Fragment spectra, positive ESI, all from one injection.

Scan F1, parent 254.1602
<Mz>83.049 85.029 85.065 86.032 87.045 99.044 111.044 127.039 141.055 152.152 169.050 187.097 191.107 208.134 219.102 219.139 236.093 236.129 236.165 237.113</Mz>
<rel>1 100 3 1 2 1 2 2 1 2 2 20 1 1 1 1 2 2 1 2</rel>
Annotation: C10H24NO6+; most likely C10H20O6 as [M+NH4]+. No structure assigned. RT 0.9 min.
Annotated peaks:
  85.029 C4H5O2+
  187.097 C9H15O4+

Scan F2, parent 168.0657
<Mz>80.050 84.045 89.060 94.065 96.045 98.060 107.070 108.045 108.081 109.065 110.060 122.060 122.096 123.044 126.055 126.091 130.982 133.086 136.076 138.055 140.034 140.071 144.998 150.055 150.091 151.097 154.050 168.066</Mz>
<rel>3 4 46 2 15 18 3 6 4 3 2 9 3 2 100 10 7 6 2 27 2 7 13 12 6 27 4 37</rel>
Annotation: Ion formula C8H10NO3+; adduct and structure open. May be an in-source fragment. RT 0.9 min.
Annotated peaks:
  84.045 C4H6NO+
  96.045 C5H6NO+
  98.060 C5H8NO+
  108.045 C6H6NO+
  122.060 C7H8NO+
  126.055 C6H8NO2+
  138.055 C7H8NO2+
  140.071 C7H10NO2+
  150.055 C8H8NO2+
  168.066 C8H10NO3+ (precursor)

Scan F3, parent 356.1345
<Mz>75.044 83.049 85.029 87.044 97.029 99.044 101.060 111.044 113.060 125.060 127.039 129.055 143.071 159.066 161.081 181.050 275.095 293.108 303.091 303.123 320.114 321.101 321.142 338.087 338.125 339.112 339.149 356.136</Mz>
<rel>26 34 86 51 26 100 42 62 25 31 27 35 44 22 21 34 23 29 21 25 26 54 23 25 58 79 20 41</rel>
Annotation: Ion formula C16H22NO8+; adduct and structure open. RT 2.0 min.
Annotated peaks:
  75.044 C3H7O2+
  83.049 C5H7O+
  85.029 C4H5O2+
  87.044 C4H7O2+
  97.029 C5H5O2+
  99.044 C5H7O2+
  101.060 C5H9O2+
  111.044 C6H7O2+
  113.060 C6H9O2+
  125.060 C7H9O2+
  127.039 C6H7O3+
  129.055 C6H9O3+
  143.071 C7H11O3+
  159.066 C7H11O4+
  161.081 C7H13O4+
  181.050 C9H9O4+
  320.114 C16H18NO6+
  356.136 C16H22NO8+ (precursor)

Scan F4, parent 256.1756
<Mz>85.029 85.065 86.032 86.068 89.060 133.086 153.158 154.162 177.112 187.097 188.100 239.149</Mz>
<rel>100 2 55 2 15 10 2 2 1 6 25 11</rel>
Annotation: Ion formula C10H26NO6+; adduct and structure open. Another ion of the same compound would help confirm this. RT 2.3 min.
Annotated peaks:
  85.029 C4H5O2+
  89.060 C4H9O2+
  133.086 C6H13O3+
  239.149 C10H23O6+

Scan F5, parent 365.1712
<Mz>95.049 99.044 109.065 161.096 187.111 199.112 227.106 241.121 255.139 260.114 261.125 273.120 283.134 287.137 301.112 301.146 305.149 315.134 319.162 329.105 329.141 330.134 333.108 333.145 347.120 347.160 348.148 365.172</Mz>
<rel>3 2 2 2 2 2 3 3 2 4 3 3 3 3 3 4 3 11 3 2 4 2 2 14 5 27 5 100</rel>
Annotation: C18H25N2O6+; most likely C18H24N2O6 as [M+H]+. No structure assigned. RT 4.0 min.
Annotated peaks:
  95.049 C6H7O+
  99.044 C5H7O2+
  109.065 C7H9O+
  161.096 C11H13O+
  187.111 C13H15O+
  199.112 C14H15O+
  227.106 C15H15O2+
  255.139 C17H19O2+
  260.114 C11H18NO6+
  261.125 C14H17N2O3+
  273.120 C12H19NO6+•
  287.137 C13H21NO6+•
  305.149 C16H21N2O4+
  315.134 C17H19N2O4+
  330.134 C18H20NO5+
  333.145 C17H21N2O5+
  347.160 C18H23N2O5+
  365.172 C18H25N2O6+ (precursor)

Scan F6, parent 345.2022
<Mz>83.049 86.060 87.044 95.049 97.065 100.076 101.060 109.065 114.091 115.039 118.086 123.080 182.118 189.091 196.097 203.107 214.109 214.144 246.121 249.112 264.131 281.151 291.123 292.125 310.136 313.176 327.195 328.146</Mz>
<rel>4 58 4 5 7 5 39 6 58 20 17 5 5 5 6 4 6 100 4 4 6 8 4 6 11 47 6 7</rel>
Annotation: C16H29N2O6+; most likely C16H28N2O6 as [M+H]+. No structure assigned. RT 4.6 min.
Annotated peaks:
  83.049 C5H7O+
  86.060 C4H8NO+
  87.044 C4H7O2+
  95.049 C6H7O+
  97.065 C6H9O+
  100.076 C5H10NO+
  101.060 C5H9O2+
  109.065 C7H9O+
  114.091 C6H12NO+
  115.039 C5H7O3+
  118.086 C5H12NO2+
  123.080 C8H11O+
  182.118 C10H16NO2+
  189.091 C12H13O2+
  196.097 C10H14NO3+
  203.107 C13H15O2+
  214.109 C10H16NO4+
  214.144 C11H20NO3+
  249.112 C14H17O4+
  313.176 C15H25N2O5+

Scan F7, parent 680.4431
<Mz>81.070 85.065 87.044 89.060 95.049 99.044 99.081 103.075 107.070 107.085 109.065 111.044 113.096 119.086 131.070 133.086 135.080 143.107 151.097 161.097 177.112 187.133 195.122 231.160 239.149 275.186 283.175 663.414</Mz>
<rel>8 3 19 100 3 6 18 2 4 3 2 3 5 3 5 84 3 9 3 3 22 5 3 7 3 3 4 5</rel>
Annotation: C30H66NO15+; most likely C30H62O15 as [M+NH4]+. No structure assigned. RT 5.8 min.
Ranked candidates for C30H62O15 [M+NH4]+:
  CCC(COCCOCCOCCOCCO)(COCCOCCOCCOCCO)COCCOCCOCCOCCO (in silico) 0.10
  OCCOCCOCCOCCOCCOCCOCCCCOCCOCCOCCOCCOCCOCCOCCO 0.04
  other 0.86
Annotated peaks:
  81.070 C6H9+
  87.044 C4H7O2+
  89.060 C4H9O2+
  99.044 C5H7O2+
  99.081 C6H11O+
  113.096 C7H13O+
  131.070 C6H11O3+
  133.086 C6H13O3+
  143.107 C8H15O2+
  177.112 C8H17O4+
  187.133 C10H19O3+
  231.160 C12H23O4+
  283.175 C12H27O7+

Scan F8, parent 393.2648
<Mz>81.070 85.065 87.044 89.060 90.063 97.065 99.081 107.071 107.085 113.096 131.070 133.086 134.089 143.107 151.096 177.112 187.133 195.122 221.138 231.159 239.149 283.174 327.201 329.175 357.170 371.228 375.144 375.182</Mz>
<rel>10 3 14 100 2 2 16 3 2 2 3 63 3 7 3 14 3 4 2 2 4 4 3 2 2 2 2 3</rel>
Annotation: Formula C23H36O5 ([M+H]+), rings plus double bonds: 6. No structure assigned. RT 5.9 min.
Annotated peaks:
  81.070 C6H9+
  87.044 C4H7O2+
  99.081 C6H11O+
  143.107 C8H15O2+

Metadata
Source given for the study: environmental samples
Instrument: Q Exactive
Study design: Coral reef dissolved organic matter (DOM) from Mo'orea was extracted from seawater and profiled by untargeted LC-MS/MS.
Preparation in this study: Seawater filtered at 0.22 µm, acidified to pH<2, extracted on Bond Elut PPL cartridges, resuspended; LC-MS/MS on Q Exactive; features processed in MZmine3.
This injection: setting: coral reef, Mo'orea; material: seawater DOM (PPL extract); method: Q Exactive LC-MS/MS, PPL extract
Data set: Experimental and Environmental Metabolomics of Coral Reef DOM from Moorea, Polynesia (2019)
